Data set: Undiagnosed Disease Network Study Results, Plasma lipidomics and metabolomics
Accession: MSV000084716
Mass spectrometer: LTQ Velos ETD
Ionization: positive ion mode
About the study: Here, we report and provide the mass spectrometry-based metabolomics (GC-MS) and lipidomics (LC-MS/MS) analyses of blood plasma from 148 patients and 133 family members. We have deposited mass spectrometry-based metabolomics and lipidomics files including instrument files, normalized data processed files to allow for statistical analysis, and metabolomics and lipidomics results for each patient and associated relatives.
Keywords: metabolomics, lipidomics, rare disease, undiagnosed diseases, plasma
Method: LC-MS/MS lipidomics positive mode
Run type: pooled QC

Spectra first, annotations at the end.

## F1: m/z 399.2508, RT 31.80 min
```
  199.073(100) <C6H16O5P+>
  299.162(21) <C12H28O6P+>
  143.011(20) <C2H8O5P+>
  101.096(13) <C6H13O+>
  98.984(8) <H4O4P+>
  296.295(6)
  125.000(5) <C2H6O4P+>
```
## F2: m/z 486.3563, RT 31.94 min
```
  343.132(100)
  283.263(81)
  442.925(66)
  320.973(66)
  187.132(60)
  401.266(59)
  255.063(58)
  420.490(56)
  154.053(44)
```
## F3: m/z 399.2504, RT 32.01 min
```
  199.073(100) <C6H16O5P+>
  299.162(23) <C12H28O6P+>
  143.010(22) <C2H8O5P+>
  101.096(14) <C6H13O+>
  98.984(9) <H4O4P+>
  296.295(6)
  125.000(6) <C2H6O4P+>
  243.100(4) <C8H20O6P+>
```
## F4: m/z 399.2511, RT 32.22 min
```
  199.073(100) <C6H16O5P+>
  299.162(22) <C12H28O6P+>
  143.011(20) <C2H8O5P+>
  101.096(13) <C6H13O+>
  98.984(9) <H4O4P+>
  296.295(5)
  125.000(5) <C2H6O4P+>
```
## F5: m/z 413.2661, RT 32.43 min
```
  301.178(100) <C17H26NaO3+>
  313.135(15)
  395.299(9)
  170.978(5)
  189.086(4)
  353.263(4)
```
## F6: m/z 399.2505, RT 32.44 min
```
  199.073(100) <C6H16O5P+>
  143.010(21) <C2H8O5P+>
  299.162(21) <C12H28O6P+>
  101.096(15) <C6H13O+>
  98.984(9) <H4O4P+>
  296.295(6)
  125.000(5) <C2H6O4P+>
```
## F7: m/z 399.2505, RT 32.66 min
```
  199.073(100) <C6H16O5P+>
  143.010(21) <C2H8O5P+>
  299.162(20) <C12H28O6P+>
  101.096(13) <C6H13O+>
  98.984(9) <H4O4P+>
  296.295(6)
  125.000(5) <C2H6O4P+>
  243.099(4) <C8H20O6P+>
```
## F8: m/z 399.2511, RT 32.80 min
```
  199.073(100) <C6H16O5P+>
  299.162(24) <C12H28O6P+>
  143.011(22) <C2H8O5P+>
  101.096(14) <C6H13O+>
  98.984(10) <H4O4P+>
  296.295(6)
  125.000(6) <C2H6O4P+>
  243.100(5) <C8H20O6P+>
```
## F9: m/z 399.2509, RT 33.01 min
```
  199.073(100) <C6H16O5P+>
  299.162(20) <C12H28O6P+>
  143.011(19) <C2H8O5P+>
  101.096(14) <C6H13O+>
  98.984(9) <H4O4P+>
  296.295(6)
  125.000(6) <C2H6O4P+>
```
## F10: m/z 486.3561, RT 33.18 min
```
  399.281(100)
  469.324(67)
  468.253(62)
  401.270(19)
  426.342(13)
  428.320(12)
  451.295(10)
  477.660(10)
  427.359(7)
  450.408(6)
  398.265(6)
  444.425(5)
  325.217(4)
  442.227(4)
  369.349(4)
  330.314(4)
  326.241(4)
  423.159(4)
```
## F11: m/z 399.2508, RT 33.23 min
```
  199.073(100) <C6H16O5P+>
  143.011(21) <C2H8O5P+>
  299.162(21) <C12H28O6P+>
  101.096(12) <C6H13O+>
  98.984(10) <H4O4P+>
  296.295(6)
  125.000(6) <C2H6O4P+>
```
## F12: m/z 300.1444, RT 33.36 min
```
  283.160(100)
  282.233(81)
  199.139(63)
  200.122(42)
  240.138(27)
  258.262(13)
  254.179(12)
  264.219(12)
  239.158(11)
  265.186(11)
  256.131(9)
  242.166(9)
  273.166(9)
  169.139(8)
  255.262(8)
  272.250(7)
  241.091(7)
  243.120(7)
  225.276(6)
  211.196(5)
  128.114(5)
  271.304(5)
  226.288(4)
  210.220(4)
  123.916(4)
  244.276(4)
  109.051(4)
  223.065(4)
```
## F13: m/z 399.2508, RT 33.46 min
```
  199.073(100) <C6H16O5P+>
  299.162(21) <C12H28O6P+>
  143.011(21) <C2H8O5P+>
  101.096(13) <C6H13O+>
  98.984(8) <H4O4P+>
  296.295(6)
  125.000(6) <C2H6O4P+>
  243.100(4) <C8H20O6P+>
```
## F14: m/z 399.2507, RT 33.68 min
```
  199.073(100) <C6H16O5P+>
  299.162(21) <C12H28O6P+>
  143.011(20) <C2H8O5P+>
  101.096(12) <C6H13O+>
  98.984(8) <H4O4P+>
  296.295(6)
  125.000(5) <C2H6O4P+>
```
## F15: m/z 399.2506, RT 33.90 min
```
  199.073(100) <C6H16O5P+>
  299.162(21) <C12H28O6P+>
  143.010(21) <C2H8O5P+>
  101.096(13) <C6H13O+>
  98.984(8) <H4O4P+>
  296.295(6)
  125.000(5) <C2H6O4P+>
  243.100(5) <C8H20O6P+>
```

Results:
F1 (399.2508): Tentative: Tri(butoxyethyl)phosphate (C18H39O7P, [M+H]+), CCCCOCCOP(=O)(OCCOCCCC)OCCOCCCC, or a close isomer.
F2 (486.3563): No confident match or formula.
F3 (399.2504): [M+H]+ of C18H39O7P. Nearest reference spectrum Tri(butoxyethyl)phosphate, CCCCOCCOP(=O)(OCCOCCCC)OCCOCCCC; the fit is partial, so an isomer is as likely.
F4 (399.2511): Tentative: Tri(butoxyethyl)phosphate (C18H39O7P, [M+H]+), CCCCOCCOP(=O)(OCCOCCCC)OCCOCCCC, or a close isomer.
F5 (413.2661): Ion formula C24H38NaO4+; adduct and structure open. This ion alone may not settle the call. Estimated probability 0.90.
F6 (399.2505): Level 3: C18H39O7P | [M+H]+ | Tri(butoxyethyl)phosphate or isomer | CCCCOCCOP(=O)(OCCOCCCC)OCCOCCCC
F7 (399.2505): Formula C18H39O7P, ion [M+H]+. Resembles Tri(butoxyethyl)phosphate (CCCCOCCOP(=O)(OCCOCCCC)OCCOCCCC) but not peak for peak; possibly an isomer.
F8 (399.2511): C18H39O7P, [M+H]+: Tri(butoxyethyl)phosphate or an isomer (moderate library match). CCCCOCCOP(=O)(OCCOCCCC)OCCOCCCC
F9 (399.2509): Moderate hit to Tri(butoxyethyl)phosphate, CCCCOCCOP(=O)(OCCOCCCC)OCCOCCCC; C18H39O7P as [M+H]+. The formula is firmer than the structure.
F10 (486.3561): Not annotated.
F11 (399.2508): Formula C18H39O7P, ion [M+H]+. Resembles Tri(butoxyethyl)phosphate (CCCCOCCOP(=O)(OCCOCCCC)OCCOCCCC) but not peak for peak; possibly an isomer.
F12 (300.1444): Unassigned.
F13 (399.2508): Formula C18H39O7P, ion [M+H]+. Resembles Tri(butoxyethyl)phosphate (CCCCOCCOP(=O)(OCCOCCCC)OCCOCCCC) but not peak for peak; possibly an isomer.
F14 (399.2507): Level 3: C18H39O7P | [M+H]+ | Tri(butoxyethyl)phosphate or isomer | C(CC)COCCOP(=O)(OCCOCCCC)OCCOCCCC
F15 (399.2506): Formula C18H39O7P, ion [M+H]+. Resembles Tri(butoxyethyl)phosphate (CCCCOCCOP(=O)(OCCOCCCC)OCCOCCCC) but not peak for peak; possibly an isomer.
